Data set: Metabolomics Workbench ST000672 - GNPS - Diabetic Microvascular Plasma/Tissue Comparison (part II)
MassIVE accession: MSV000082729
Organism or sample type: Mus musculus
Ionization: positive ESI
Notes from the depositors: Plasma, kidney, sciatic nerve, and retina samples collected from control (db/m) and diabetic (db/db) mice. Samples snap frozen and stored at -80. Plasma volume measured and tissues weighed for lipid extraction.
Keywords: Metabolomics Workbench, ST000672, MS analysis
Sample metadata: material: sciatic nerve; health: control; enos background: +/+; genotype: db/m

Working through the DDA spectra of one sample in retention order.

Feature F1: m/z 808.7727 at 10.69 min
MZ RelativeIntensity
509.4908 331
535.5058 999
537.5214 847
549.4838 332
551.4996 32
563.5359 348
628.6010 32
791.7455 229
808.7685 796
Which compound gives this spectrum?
C51H102NO5+ fits the precursor and fragments; [M+NH4]+ of C51H98O5. Structure not assigned.
Peak assignments: 808.7685: precursor | 791.7455: C51H99O5+ loss of NH3 | 563.5359: C37H71O3+ | 537.5214: C35H69O3+ | 535.5058: C35H67O3+ | 509.4908: C33H65O3+

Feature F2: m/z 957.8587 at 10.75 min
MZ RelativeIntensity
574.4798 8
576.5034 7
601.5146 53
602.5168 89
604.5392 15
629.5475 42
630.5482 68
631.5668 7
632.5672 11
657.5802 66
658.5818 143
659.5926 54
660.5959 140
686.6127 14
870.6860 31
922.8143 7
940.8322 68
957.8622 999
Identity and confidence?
Ion formula C60H113N2O6+; adduct and structure open. This ion alone may not settle the call. (p = 0.95).
Peak assignments: 957.8622: precursor | 940.8322: C60H110NO6+ loss of NH3 | 660.5959: C42H78NO4+ | 659.5926: C38H79N2O6+ | 631.5668: C41H75O4+ | 630.5482: C40H72NO4+ | 602.5168: C38H68NO4+ | 601.5146: C34H69N2O6+ | 574.4798: C36H64NO4+

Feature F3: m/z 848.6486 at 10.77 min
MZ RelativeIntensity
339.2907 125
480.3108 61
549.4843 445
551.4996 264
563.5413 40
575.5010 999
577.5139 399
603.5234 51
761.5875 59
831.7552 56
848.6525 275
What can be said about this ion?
Not annotated.

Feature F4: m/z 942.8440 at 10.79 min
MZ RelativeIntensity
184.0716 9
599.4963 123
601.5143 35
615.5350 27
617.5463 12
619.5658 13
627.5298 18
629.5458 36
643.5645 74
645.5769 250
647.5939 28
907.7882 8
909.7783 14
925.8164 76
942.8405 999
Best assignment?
Lipid: TG 57:4 (C60H108O6, [M+NH4]+).
Peak assignments: 942.8405: precursor | 925.8164: C60H109O6+ loss of NH3 | 647.5939: C42H79O4+ | 643.5645: C42H75O4+ | 619.5658: C40H75O4+ | 617.5463: C40H73O4+ | 615.5350: C40H71O4+

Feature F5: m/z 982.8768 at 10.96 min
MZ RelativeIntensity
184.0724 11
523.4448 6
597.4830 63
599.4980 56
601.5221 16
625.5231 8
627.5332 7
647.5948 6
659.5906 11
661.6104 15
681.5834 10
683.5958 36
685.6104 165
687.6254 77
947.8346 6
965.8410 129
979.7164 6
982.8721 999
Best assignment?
Ion formula C63H116NO6+; adduct and structure open. Likely class: Glycerolipids. (p = 0.99).
Peak assignments: 982.8721: precursor | 687.6254: C45H83O4+ | 685.6104: C45H81O4+ | 683.5958: C45H79O4+ | 681.5834: C45H77O4+ | 661.6104: C43H81O4+ | 627.5332: C41H71O4+ | 601.5221: C39H69O4+

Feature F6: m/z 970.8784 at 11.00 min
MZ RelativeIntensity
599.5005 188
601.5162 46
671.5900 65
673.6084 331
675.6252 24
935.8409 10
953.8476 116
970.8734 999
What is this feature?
[M+NH4]+ of TG 59:4, C62H112O6 (rule-based lipid annotation).
Peak assignments: 970.8734: precursor | 953.8476: C62H113O6+ loss of NH3 | 675.6252: C44H83O4+ | 673.6084: C44H81O4+ | 601.5162: C39H69O4+ | 599.5005: C39H67O4+

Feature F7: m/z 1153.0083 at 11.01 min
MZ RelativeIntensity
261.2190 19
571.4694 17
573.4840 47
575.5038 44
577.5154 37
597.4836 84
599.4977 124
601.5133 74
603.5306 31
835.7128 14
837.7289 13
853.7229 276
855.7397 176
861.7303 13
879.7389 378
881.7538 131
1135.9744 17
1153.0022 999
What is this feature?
Likely formula C73H130O8 ([M+NH4]+, ion C73H134NO8+). Likely class: Glycerolipids. (p = 0.98).
Peak assignments: 1153.0022: precursor | 881.7538: C57H101O6+ | 879.7389: C57H99O6+ | 855.7397: C55H99O6+ | 853.7229: C55H97O6+

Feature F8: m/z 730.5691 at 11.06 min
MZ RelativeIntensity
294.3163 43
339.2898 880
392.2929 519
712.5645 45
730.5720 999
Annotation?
Ion formula C41H81NO7P+; adduct and structure open. Likely class: Glycerophospholipids. (p = 1.00).
Peak assignments: 730.5720: precursor | 712.5645: C41H79NO6P+ loss of H2O | 339.2898: C21H39O3+ | 294.3163: C20H40N+
